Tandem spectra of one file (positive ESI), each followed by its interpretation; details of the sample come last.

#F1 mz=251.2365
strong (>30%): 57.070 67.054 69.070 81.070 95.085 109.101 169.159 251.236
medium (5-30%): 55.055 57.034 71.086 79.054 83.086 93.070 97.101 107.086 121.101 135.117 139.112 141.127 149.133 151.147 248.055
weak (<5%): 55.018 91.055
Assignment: Ion formula C17H31O+; adduct and structure open. Class: Organooxygen compounds. (p = 1.00). Eluted at 412 s.
Assigned peaks: 55.018: C3H3O+ | 55.055: C4H7+ | 57.034: C3H5O+ | 57.070: C4H9+ | 67.054: C5H7+ | 69.070: C5H9+ | 71.086: C5H11+ | 79.054: C6H7+ | 81.070: C6H9+ | 83.086: C6H11+ | 91.055: C7H7+ | 93.070: C7H9+ | 95.085: C7H11+ | 97.101: C7H13+ | 107.086: C8H11+ | 109.101: C8H13+ | 121.101: C9H13+ | 135.117: C10H15+ | 139.112: C9H15O+ | 141.127: C9H17O+ | 149.133: C11H17+ | 151.147: C11H19+ | 169.159: C11H21O+ | 251.236: C17H31O+ (precursor)

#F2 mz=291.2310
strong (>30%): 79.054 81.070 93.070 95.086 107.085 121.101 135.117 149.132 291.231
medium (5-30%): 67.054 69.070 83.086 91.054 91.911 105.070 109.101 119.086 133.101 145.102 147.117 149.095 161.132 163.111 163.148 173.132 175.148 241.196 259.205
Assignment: Ion formula C19H31O2+; adduct and structure open. Class: Fatty Acyls. (p = 1.00). Eluted at 415 s.
Assigned peaks: 67.054: C5H7+ | 69.070: C5H9+ | 79.054: C6H7+ | 81.070: C6H9+ | 83.086: C6H11+ | 91.054: C7H7+ | 93.070: C7H9+ | 95.086: C7H11+ | 105.070: C8H9+ | 107.085: C8H11+ | 109.101: C8H13+ | 119.086: C9H11+ | 121.101: C9H13+ | 133.101: C10H13+ | 135.117: C10H15+ | 145.102: C11H13+ | 147.117: C11H15+ | 149.095: C10H13O+ | 149.132: C11H17+ | 161.132: C12H17+ | 163.111: C11H15O+ | 163.148: C12H19+ | 173.132: C13H17+ | 175.148: C13H19+ | 241.196: C18H25+ | 259.205: C18H27O+ | 291.231: C19H31O2+ (precursor)

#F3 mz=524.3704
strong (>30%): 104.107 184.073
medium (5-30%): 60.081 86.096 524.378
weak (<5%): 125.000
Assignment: [M+H]+ of LPC 18:0, C26H54NO7P (rule-based lipid annotation). Eluted at 415 s.
Assigned peaks: 60.081: C3H10N+ | 86.096: C5H12N+ | 104.107: C5H14NO+ | 125.000: C2H6O4P+ | 184.073: C5H15NO4P+

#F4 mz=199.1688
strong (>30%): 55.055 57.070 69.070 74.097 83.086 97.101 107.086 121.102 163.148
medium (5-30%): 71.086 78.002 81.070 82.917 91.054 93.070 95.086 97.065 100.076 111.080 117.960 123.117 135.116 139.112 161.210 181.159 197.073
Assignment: Ion formula C12H23O2+; adduct and structure open. (p = 1.00). Eluted at 418 s.
Assigned peaks: 55.055: C4H7+ | 57.070: C4H9+ | 69.070: C5H9+ | 71.086: C5H11+ | 81.070: C6H9+ | 83.086: C6H11+ | 91.054: C7H7+ | 93.070: C7H9+ | 95.086: C7H11+ | 97.065: C6H9O+ | 97.101: C7H13+ | 107.086: C8H11+ | 111.080: C7H11O+ | 121.102: C9H13+ | 123.117: C9H15+ | 135.116: C10H15+ | 139.112: C9H15O+ | 163.148: C12H19+ | 181.159: C12H21O+
Candidates, with the chance of each: 5-Dodecanolide, CCCCCCCC1CCCC(=O)O1 as [M+H]+: 0.30 | 3-hydroxylauric acid, CCCCCCCCCC(O)CC(=O)O as [M+H-H2O]+: 0.03 | not listed: 0.67

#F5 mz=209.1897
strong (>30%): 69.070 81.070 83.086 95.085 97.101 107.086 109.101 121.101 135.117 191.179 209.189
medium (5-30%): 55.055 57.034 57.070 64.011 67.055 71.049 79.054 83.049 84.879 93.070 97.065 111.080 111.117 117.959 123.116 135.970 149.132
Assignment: Ion formula C14H25O+; adduct and structure open. Class: Fatty Acyls. (p = 1.00). Eluted at 419 s.
Assigned peaks: 55.055: C4H7+ | 57.034: C3H5O+ | 57.070: C4H9+ | 67.055: C5H7+ | 69.070: C5H9+ | 71.049: C4H7O+ | 79.054: C6H7+ | 81.070: C6H9+ | 83.049: C5H7O+ | 83.086: C6H11+ | 93.070: C7H9+ | 95.085: C7H11+ | 97.065: C6H9O+ | 97.101: C7H13+ | 107.086: C8H11+ | 109.101: C8H13+ | 111.080: C7H11O+ | 111.117: C8H15+ | 121.101: C9H13+ | 123.116: C9H15+ | 135.117: C10H15+ | 149.132: C11H17+ | 191.179: C14H23+ | 209.189: C14H25O+ (precursor)

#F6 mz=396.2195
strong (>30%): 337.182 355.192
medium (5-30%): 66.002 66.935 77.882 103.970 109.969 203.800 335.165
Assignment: Unknown. Eluted at 419 s.

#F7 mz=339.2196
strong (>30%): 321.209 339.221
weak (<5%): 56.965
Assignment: Unknown. Eluted at 419 s.

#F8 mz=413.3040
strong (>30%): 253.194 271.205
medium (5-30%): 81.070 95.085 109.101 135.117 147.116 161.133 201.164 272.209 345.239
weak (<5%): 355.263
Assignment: Ion formula C27H41O3+; adduct and structure open. (p = 1.00). Eluted at 420 s.
Assigned peaks: 81.070: C6H9+ | 95.085: C7H11+ | 109.101: C8H13+ | 135.117: C10H15+ | 147.116: C11H15+ | 161.133: C12H17+ | 201.164: C15H21+ | 253.194: C19H25+ | 271.205: C19H27O+ | 355.263: C24H35O2+
Candidates for C27H40O3 [M+H]+, with the chance of each: C=C1CCC2(OC1)OC1CC3C4CC=C5CCCC(O)C5(C)C4CCC3(C)C1C2C: 0.07 | C=C1CCC2(OC1)OC1CC3C4CCC5CC(=O)CCC5(C)C4CCC3(C)C1C2C (in silico): 0.06 | C=C1CCC2(OC1)OC1CC3C4CC(=O)C5CCCCC5(C)C4CCC3(C)C1C2C: 0.03 | not listed: 0.84

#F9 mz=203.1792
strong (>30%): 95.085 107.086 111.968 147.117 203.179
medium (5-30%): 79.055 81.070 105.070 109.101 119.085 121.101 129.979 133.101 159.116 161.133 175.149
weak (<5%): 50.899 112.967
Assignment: Ion formula C15H23+; adduct and structure open. (p = 1.00). Eluted at 422 s.
Assigned peaks: 79.055: C6H7+ | 81.070: C6H9+ | 95.085: C7H11+ | 105.070: C8H9+ | 107.086: C8H11+ | 109.101: C8H13+ | 119.085: C9H11+ | 121.101: C9H13+ | 133.101: C10H13+ | 147.117: C11H15+ | 159.116: C12H15+ | 161.133: C12H17+ | 175.149: C13H19+ | 203.179: C15H23+ (precursor)

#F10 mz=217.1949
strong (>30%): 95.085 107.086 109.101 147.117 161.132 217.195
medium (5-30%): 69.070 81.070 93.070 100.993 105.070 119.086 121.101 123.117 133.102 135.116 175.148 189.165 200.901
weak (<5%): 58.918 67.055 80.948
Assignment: Ion formula C16H25+; adduct and structure open. (p = 1.00). Eluted at 426 s.
Assigned peaks: 67.055: C5H7+ | 69.070: C5H9+ | 81.070: C6H9+ | 93.070: C7H9+ | 95.085: C7H11+ | 105.070: C8H9+ | 107.086: C8H11+ | 109.101: C8H13+ | 119.086: C9H11+ | 121.101: C9H13+ | 123.117: C9H15+ | 133.102: C10H13+ | 135.116: C10H15+ | 147.117: C11H15+ | 161.132: C12H17+ | 175.148: C13H19+ | 217.195: C16H25+ (precursor)

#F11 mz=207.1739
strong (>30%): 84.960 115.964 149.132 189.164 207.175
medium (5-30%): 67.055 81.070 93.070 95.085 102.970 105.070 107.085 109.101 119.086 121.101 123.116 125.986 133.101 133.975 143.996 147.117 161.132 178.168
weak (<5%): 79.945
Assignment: Ion formula C14H23O+; adduct and structure open. (p = 0.92). Eluted at 426 s.
Assigned peaks: 67.055: C5H7+ | 81.070: C6H9+ | 93.070: C7H9+ | 95.085: C7H11+ | 105.070: C8H9+ | 107.085: C8H11+ | 109.101: C8H13+ | 119.086: C9H11+ | 121.101: C9H13+ | 123.116: C9H15+ | 133.101: C10H13+ | 147.117: C11H15+ | 149.132: C11H17+ | 161.132: C12H17+ | 189.164: C14H21+ | 207.175: C14H23O+ (precursor)

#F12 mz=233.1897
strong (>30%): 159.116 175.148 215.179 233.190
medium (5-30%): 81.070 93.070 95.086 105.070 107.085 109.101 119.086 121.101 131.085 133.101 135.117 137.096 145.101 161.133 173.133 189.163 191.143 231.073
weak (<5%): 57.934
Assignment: Ion formula C16H25O+; adduct and structure open. (p = 1.00). Eluted at 426 s.
Assigned peaks: 81.070: C6H9+ | 93.070: C7H9+ | 95.086: C7H11+ | 105.070: C8H9+ | 107.085: C8H11+ | 109.101: C8H13+ | 119.086: C9H11+ | 121.101: C9H13+ | 131.085: C10H11+ | 133.101: C10H13+ | 135.117: C10H15+ | 137.096: C9H13O+ | 145.101: C11H13+ | 159.116: C12H15+ | 161.133: C12H17+ | 173.133: C13H17+ | 175.148: C13H19+ | 189.163: C14H21+ | 191.143: C13H19O+ | 215.179: C16H23+ | 233.190: C16H25O+ (precursor)

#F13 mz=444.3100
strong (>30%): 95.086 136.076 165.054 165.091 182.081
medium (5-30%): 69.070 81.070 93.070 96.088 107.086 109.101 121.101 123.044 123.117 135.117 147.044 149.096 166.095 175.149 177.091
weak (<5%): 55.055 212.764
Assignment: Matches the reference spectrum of FA 18:2 amide of tyrosine: C27H41NO4, ion [M+H]+. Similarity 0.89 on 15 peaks. Eluted at 427 s.
Assigned peaks: 69.070: C5H9+ | 81.070: C6H9+ | 95.086: C7H11+ | 107.086: C8H11+ | 109.101: C8H13+ | 121.101: C9H13+ | 123.044: C7H7O2+ | 123.117: C9H15+ | 136.076: C8H10NO+ | 147.044: C9H7O2+ | 149.096: C10H13O+ | 165.054: C9H9O3+ | 165.091: C10H13O2+ | 182.081: C9H12NO3+

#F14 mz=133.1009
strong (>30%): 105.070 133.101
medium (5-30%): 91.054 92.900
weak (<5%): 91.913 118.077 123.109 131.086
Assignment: Ion formula C10H13+; adduct and structure open. (p = 1.00). Eluted at 428 s.
Assigned peaks: 91.054: C7H7+ | 105.070: C8H9+ | 133.101: C10H13+ (precursor)

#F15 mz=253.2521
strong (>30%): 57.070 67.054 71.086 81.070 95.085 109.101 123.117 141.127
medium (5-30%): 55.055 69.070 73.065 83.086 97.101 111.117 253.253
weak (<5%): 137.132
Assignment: Ion formula C17H33O+; adduct and structure open. (p = 1.00). Eluted at 430 s.
Assigned peaks: 55.055: C4H7+ | 57.070: C4H9+ | 67.054: C5H7+ | 69.070: C5H9+ | 71.086: C5H11+ | 73.065: C4H9O+ | 81.070: C6H9+ | 83.086: C6H11+ | 95.085: C7H11+ | 97.101: C7H13+ | 109.101: C8H13+ | 111.117: C8H15+ | 123.117: C9H15+ | 137.132: C10H17+ | 141.127: C9H17O+ | 253.253: C17H33O+ (precursor)

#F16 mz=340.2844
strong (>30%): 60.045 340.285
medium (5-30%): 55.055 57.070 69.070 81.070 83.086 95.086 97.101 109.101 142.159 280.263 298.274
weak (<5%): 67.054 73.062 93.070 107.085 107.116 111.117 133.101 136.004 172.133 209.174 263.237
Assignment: Ion formula C20H38NO3+; adduct and structure open. (p = 1.00). Eluted at 434 s.
Assigned peaks: 55.055: C4H7+ | 57.070: C4H9+ | 60.045: C2H6NO+ | 67.054: C5H7+ | 69.070: C5H9+ | 81.070: C6H9+ | 83.086: C6H11+ | 93.070: C7H9+ | 95.086: C7H11+ | 97.101: C7H13+ | 107.085: C8H11+ | 109.101: C8H13+ | 111.117: C8H15+ | 133.101: C10H13+ | 142.159: C9H20N+ | 172.133: C9H18NO2+ | 263.237: C18H31O+ | 280.263: C18H34NO+ | 298.274: C18H36NO2+ | 340.285: C20H38NO3+ (precursor)

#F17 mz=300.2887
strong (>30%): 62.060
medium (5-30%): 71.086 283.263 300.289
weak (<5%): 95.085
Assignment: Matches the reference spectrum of Palmitoylethanolamide. Formula C18H37NO2, ion [M+H]+, structure CCCCCCCCCCCCCCCC(=O)NCCO. Lipid shorthand: NAE 16:0. Branching and double-bond position are not determined by this spectrum. Belongs to Carboximidic acids and derivatives. Eluted at 437 s.
Assigned peaks: 62.060: C2H8NO+ | 71.086: C5H11+ | 95.085: C7H11+ | 283.263: C18H35O2+ | 300.289: C18H38NO2+ (precursor)

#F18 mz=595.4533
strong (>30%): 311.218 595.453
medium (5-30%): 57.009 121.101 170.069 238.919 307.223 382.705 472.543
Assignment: Not annotated. Eluted at 438 s.

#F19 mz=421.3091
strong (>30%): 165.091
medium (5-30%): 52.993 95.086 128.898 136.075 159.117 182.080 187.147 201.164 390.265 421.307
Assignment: Ion formula C29H41O2+; adduct and structure open. (p = 0.92). Eluted at 443 s.
Assigned peaks: 95.086: C7H11+ | 159.117: C12H15+ | 165.091: C10H13O2+ | 201.164: C15H21+ | 421.307: C29H41O2+ (precursor)
Candidates, with the chance of each: CC(C)=CCCC(C)=CC=CC(C)=CC=CC1(C)CCc2c(C)c(O)c(C)c(C)c2O1 as [M+H]+: 0.19 | COc1cc(C)c(OC)c(CC=C(C)CC(O)C=C(C)CCC=C(C)C(O)CC=C(C)C)c1 as [M+H-2H2O]+ (in silico): 0.08 | not listed: 0.73

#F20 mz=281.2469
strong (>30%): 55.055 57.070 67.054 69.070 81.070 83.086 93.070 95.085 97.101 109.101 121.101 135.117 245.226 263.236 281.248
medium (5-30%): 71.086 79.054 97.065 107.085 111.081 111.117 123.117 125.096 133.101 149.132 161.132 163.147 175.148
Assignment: Ion formula C18H33O2+; adduct and structure open. (p = 1.00). Eluted at 446 s.
Assigned peaks: 55.055: C4H7+ | 57.070: C4H9+ | 67.054: C5H7+ | 69.070: C5H9+ | 71.086: C5H11+ | 79.054: C6H7+ | 81.070: C6H9+ | 83.086: C6H11+ | 93.070: C7H9+ | 95.085: C7H11+ | 97.065: C6H9O+ | 97.101: C7H13+ | 107.085: C8H11+ | 109.101: C8H13+ | 111.081: C7H11O+ | 111.117: C8H15+ | 121.101: C9H13+ | 123.117: C9H15+ | 125.096: C8H13O+ | 133.101: C10H13+ | 135.117: C10H15+ | 149.132: C11H17+ | 163.147: C12H19+ | 245.226: C18H29+ | 263.236: C18H31O+ | 281.248: C18H33O2+ (precursor)

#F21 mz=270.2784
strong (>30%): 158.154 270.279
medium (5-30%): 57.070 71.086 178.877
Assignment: Likely formula C17H35NO ([M+H]+, ion C17H36NO+). (p = 0.97). Eluted at 472 s.
Assigned peaks: 57.070: C4H9+ | 71.086: C5H11+ | 158.154: C9H20NO+ | 270.279: C17H36NO+ (precursor)
Candidates for C17H35NO [M+H]+, with the chance of each: N,N-bis(2-ethylhexyl)formamide, CCCCC(CC)CN(C=O)CC(CC)CCCC: 0.28 | N,N-dioctylformamide, CCCCCCCCN(C=O)CCCCCCCC: 0.06 | N-octylnonanamide, CCCCCCCCNC(=O)CCCCCCCC: 0.04 | not listed: 0.62

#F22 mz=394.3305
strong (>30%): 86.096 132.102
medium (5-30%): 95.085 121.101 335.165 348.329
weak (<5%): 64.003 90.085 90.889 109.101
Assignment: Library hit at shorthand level: FA 18:2 amide of leucine | C24H43NO3 | [M+H]+. Double-bond position and branching are not determined. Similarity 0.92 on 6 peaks. Eluted at 473 s.
Assigned peaks: 86.096: C5H12N+ | 95.085: C7H11+ | 109.101: C8H13+ | 132.102: C6H14NO2+

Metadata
Organism or sample type: Mus musculus
Instrument: Q Exactive
Study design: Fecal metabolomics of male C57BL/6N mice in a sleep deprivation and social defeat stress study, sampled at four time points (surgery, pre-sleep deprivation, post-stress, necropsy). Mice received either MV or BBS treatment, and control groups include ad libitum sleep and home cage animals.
This injection: extract: methanol-water (1:1); material: stool; latitude and longitude as deposited: 42.06 N, 87.67 W; time: necropsy; method: C18 reverse phase, positive mode, Q Exactive; treatment: BBS (control); strain: C57BL/6N; sleep: sleep deprivation
Project: ONR Primary - Stool
